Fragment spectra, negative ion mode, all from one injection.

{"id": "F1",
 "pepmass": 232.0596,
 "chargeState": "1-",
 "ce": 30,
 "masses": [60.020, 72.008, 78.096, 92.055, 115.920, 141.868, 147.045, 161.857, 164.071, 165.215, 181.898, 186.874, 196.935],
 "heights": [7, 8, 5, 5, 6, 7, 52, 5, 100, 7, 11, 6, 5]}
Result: Phenylalanine, NC(Cc1ccccc1)C(=O)O; C9H11NO2, [M-H+HCOONa]-. No standard was run. Class: Carboxylic acids and derivatives. This ion alone may not settle the call. Confidence 0.92. Elutes at 106 s.
Peak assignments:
- 72.008 = C2H2NO2-
- 147.045 = C9H7O2-
- 164.071 = C9H10NO2-

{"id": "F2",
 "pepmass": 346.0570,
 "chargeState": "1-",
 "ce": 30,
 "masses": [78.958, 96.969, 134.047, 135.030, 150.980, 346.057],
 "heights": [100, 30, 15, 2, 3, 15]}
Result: adenosine 5'-monophosphate, C10H14N5O7P, [M-H]-, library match (level 2). SMILES Nc1ncnc2c1ncn2C1OC(COP(=O)(O)O)C(O)C1O Alternative with the same formula: 3'-AMP (Nc1ncnc2c1ncn2C1OC(CO)C(OP(=O)(O)O)C1O). Elutes at 77 s.
Peak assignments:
- 78.958 = O3P-
- 96.969 = H2O4P-
- 134.047 = C5H4N5-
- 346.057 = C10H13N5O7P- (precursor)

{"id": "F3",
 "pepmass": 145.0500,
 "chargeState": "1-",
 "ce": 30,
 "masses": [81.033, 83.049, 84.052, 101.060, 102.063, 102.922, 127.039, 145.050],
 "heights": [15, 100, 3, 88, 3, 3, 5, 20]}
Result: Composition C6H9O4-; not identified further. Confidence 0.91. Elutes at 121 s.
Peak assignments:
- 81.033 = C5H5O-
- 83.049 = C5H7O-
- 101.060 = C5H9O2-
- 127.039 = C6H7O3-
- 145.050 = C6H9O4- (precursor)

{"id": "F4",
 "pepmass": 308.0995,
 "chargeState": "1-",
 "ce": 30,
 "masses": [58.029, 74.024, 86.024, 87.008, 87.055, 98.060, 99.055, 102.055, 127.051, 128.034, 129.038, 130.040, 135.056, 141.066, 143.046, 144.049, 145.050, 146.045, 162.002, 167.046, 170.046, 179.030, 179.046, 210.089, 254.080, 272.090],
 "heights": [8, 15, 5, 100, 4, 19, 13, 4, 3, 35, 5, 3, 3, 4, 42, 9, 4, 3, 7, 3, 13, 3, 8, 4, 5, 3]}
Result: Likely formula C11H19NO9 ([M-H]-, ion C11H18NO9-). Confidence 0.98. Elutes at 52 s.
Peak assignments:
- 58.029 = C2H4NO-
- 74.024 = C2H4NO2-
- 86.024 = C3H4NO2-
- 87.008 = C3H3O3-
- 98.060 = C5H8NO-
- 128.034 = C5H6NO3-
- 170.046 = C7H8NO4-
Possible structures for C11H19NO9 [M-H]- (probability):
- N-acetylneuraminate, CC(=O)NC1C(O)CC(O)(C(=O)O)OC1C(O)C(O)CO, p=0.05
- Aceneuramic acid, CC(=O)NC(C(O)CC(=O)C(=O)O)C(O)C(O)C(O)CO, p=0.05
- not listed, p=0.90

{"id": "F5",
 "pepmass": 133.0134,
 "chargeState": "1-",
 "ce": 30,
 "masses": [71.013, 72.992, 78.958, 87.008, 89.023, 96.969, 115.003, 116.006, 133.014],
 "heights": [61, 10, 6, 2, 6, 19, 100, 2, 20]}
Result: Composition C4H5O5-; not identified further. Confidence 0.92. Elutes at 52 s.
Peak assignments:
- 71.013 = C3H3O2-
- 72.992 = C2HO3-
- 89.023 = C3H5O3-
- 115.003 = C4H3O4-
- 133.014 = C4H5O5- (precursor)

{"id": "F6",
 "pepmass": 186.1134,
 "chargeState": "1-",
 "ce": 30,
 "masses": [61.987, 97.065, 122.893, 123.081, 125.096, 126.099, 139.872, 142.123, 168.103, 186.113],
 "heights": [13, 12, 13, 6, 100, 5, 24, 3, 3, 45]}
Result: Composition C9H16NO3-; not identified further. Confidence 1.00. Elutes at 151 s.
Peak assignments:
- 97.065 = C6H9O-
- 123.081 = C8H11O-
- 125.096 = C8H13O-
- 186.113 = C9H16NO3- (precursor)

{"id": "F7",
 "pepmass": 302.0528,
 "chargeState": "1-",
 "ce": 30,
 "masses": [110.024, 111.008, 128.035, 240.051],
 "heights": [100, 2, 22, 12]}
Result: Likely formula C11H13NO9 ([M-H]-, ion C11H12NO9-). Class: Carboxylic acids and derivatives. Confidence 0.98. Elutes at 78 s.
Peak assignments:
- 110.024 = C5H4NO2-
- 128.035 = C5H6NO3-
Possible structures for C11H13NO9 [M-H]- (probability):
- O=C(O)CCC(C(=O)O)N1C(=O)CC(O)(CC(=O)O)C1=O, p=0.12
- O=C(O)C=C(CC(=O)NC(CCC(=O)O)C(=O)O)C(=O)O (in silico), p=0.11
- not listed, p=0.77

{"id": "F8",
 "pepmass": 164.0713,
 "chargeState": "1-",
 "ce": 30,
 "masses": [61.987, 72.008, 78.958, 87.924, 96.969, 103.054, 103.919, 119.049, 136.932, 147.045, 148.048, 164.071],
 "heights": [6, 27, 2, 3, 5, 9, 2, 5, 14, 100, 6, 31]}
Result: [M-H]-, C9H11NO2, NC(Cc1ccccc1)C(=O)O, Phenylalanine [level 2]. Class: Organic acids and derivatives > Carboxylic acids and derivatives. Elutes at 103 s.
Peak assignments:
- 72.008 = C2H2NO2-
- 147.045 = C9H7O2-
- 164.071 = C9H10NO2- (precursor)

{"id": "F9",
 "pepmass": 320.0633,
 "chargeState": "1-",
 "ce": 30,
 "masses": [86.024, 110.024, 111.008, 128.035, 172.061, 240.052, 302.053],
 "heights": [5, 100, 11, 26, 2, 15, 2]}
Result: Likely formula C11H15NO10 ([M-H]-, ion C11H14NO10-). Class: Carboxylic acids and derivatives. Confidence 1.00. Elutes at 78 s.
Peak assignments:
- 86.024 = C3H4NO2-
- 110.024 = C5H4NO2-
- 111.008 = C5H3O3-
- 128.035 = C5H6NO3-
Possible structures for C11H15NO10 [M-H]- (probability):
- O=C(O)CCC(NC(=O)CC(O)(CC(=O)O)C(=O)O)C(=O)O, p=0.47
- O=C(O)CCC(NC(=O)C(O)(CC(=O)O)CC(=O)O)C(=O)O, p=0.30
- not listed, p=0.23

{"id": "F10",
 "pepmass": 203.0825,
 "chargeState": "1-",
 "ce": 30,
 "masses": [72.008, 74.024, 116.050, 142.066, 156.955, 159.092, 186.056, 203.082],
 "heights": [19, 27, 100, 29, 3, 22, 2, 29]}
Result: Tryptophan, C11H12N2O2, [M-H]-, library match (level 2). SMILES NC(Cc1c[nH]c2ccccc12)C(=O)O. Compound class: Organoheterocyclic compounds > Indoles and derivatives. Elutes at 120 s.
Peak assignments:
- 72.008 = C2H2NO2-
- 74.024 = C2H4NO2- glycinate
- 116.050 = C8H6N-
- 142.066 = C10H8N-
- 159.092 = C10H11N2-
- 203.082 = C11H11N2O2- (precursor)

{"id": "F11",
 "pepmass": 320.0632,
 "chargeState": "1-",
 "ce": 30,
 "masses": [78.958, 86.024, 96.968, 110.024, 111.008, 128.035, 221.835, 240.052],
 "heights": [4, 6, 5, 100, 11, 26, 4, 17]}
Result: Likely formula C11H15NO10 ([M-H]-, ion C11H14NO10-). Confidence 0.99. Elutes at 55 s.
Peak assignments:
- 86.024 = C3H4NO2-
- 110.024 = C5H4NO2-
- 111.008 = C5H3O3-
- 128.035 = C5H6NO3-
Possible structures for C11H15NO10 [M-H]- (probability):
- O=C(O)CCC(NC(=O)CC(O)(CC(=O)O)C(=O)O)C(=O)O, p=0.47
- O=C(O)CCC(NC(=O)C(O)(CC(=O)O)CC(=O)O)C(=O)O, p=0.30
- not listed, p=0.23

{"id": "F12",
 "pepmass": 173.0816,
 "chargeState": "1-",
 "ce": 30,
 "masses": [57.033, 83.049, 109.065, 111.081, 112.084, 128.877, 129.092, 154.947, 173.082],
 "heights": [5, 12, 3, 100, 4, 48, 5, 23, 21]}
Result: Neutral formula C8H14O4 ([M-H]-); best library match Suberic acid, SMILES O=C(O)CCCCCCC(=O)O. Elutes at 161 s.
Peak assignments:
- 57.033 = C3H5O-
- 83.049 = C5H7O-
- 109.065 = C7H9O-
- 111.081 = C7H11O-
- 129.092 = C7H13O2-
- 173.082 = C8H13O4- (precursor)

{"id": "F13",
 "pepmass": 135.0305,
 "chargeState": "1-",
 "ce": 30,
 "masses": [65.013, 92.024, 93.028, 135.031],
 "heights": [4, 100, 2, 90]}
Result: Composition C5H3N4O-; not identified further. Confidence 0.92. Elutes at 77 s.
Peak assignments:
- 65.013 = C3HN2-
- 92.024 = C4H2N3-
- 135.031 = C5H3N4O- (precursor)

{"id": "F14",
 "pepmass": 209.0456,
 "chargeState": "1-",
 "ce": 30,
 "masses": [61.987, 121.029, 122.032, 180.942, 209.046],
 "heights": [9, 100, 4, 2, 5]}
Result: Likely formula C10H10O5 ([M-H]-, ion C10H9O5-). Class: Benzene and substituted derivatives. Confidence 0.97. Elutes at 154 s.
Peak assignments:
- 121.029 = C7H5O2-
- 209.046 = C10H9O5- (precursor)
Possible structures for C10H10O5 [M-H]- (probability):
- 4-[(2-hydroxyethoxy)carbonyl]benzoic acid, O=C(O)c1ccc(C(=O)OCCO)cc1, p=0.48
- not listed, p=0.52

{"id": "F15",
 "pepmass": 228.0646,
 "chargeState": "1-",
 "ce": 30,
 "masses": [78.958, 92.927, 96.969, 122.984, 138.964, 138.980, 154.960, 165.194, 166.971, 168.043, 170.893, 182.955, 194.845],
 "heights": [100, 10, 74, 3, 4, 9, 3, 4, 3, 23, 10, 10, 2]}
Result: Composition C6H15NO6P-; not identified further. Class: Organic phosphoric acids and derivatives. Confidence 1.00. Elutes at 63 s.
Peak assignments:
- 78.958 = O3P-
- 96.969 = H2O4P-
- 138.980 = C2H4O5P-

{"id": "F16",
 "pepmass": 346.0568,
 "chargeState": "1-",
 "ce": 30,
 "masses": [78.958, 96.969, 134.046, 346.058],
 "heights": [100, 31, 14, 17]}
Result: [M-H]-, C10H14N5O7P, O(CC1OC(n2cnc3c(N)ncnc32)C(O)C1O)P(=O)(O)O, adenosine 5'-monophosphate [level 2] Ambiguous: 3'-AMP (Nc1ncnc2c1ncn2C1OC(CO)C(OP(=O)(O)O)C1O) fits too. (Purine nucleotides). Elutes at 54 s.
Peak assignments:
- 78.958 = O3P-
- 96.969 = H2O4P-
- 134.046 = C5H4N5-

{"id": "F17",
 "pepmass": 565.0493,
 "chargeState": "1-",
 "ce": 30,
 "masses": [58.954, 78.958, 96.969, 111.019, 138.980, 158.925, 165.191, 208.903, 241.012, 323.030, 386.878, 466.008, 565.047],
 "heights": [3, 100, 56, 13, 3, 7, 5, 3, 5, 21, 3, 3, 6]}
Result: Neutral formula C15H24N2O17P2 ([M-H]-); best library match Uridine diphosphate glucose, SMILES O=c1nc(O)ccn1C1OC(COP(=O)(O)OP(=O)(O)OC2OC(CO)C(O)C(O)C2O)C(O)C1O. Isomers are not excluded. (Pyrimidine nucleotides). Elutes at 58 s.
Peak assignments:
- 78.958 = O3P-
- 96.969 = H2O4P-
- 111.019 = C4H3N2O2-
- 138.980 = C2H4O5P-
- 323.030 = C14H12O7P-
- 565.047 = C15H23N2O17P2- (precursor)

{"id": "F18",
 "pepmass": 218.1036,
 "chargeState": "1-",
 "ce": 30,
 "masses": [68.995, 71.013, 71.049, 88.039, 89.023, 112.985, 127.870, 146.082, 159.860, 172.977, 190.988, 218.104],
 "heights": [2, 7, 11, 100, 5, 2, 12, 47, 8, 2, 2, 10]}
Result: C9H17NO5, seen as [M-H]-. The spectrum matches pantothenic acid, CC(C)(CO)C(O)C(=O)NCCC(=O)O (MSI level 2). Elutes at 112 s.
Peak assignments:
- 71.013 = C3H3O2-
- 71.049 = C4H7O-
- 88.039 = C3H6NO2-
- 146.082 = C6H12NO3-
- 218.104 = C9H16NO5- (precursor)

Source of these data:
Organism: Homo sapiens
Mass spectrometer: Thermo Q Exactive Orbitrap
Preparation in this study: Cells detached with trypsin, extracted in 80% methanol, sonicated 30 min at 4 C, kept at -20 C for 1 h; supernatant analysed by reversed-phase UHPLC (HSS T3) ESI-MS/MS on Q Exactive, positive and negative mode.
Sample: treatment: normoxia (control); time: 24 h; strain: 5637 bladder cancer cell line; method: negative mode, reversed phase; material: cultured cells
Data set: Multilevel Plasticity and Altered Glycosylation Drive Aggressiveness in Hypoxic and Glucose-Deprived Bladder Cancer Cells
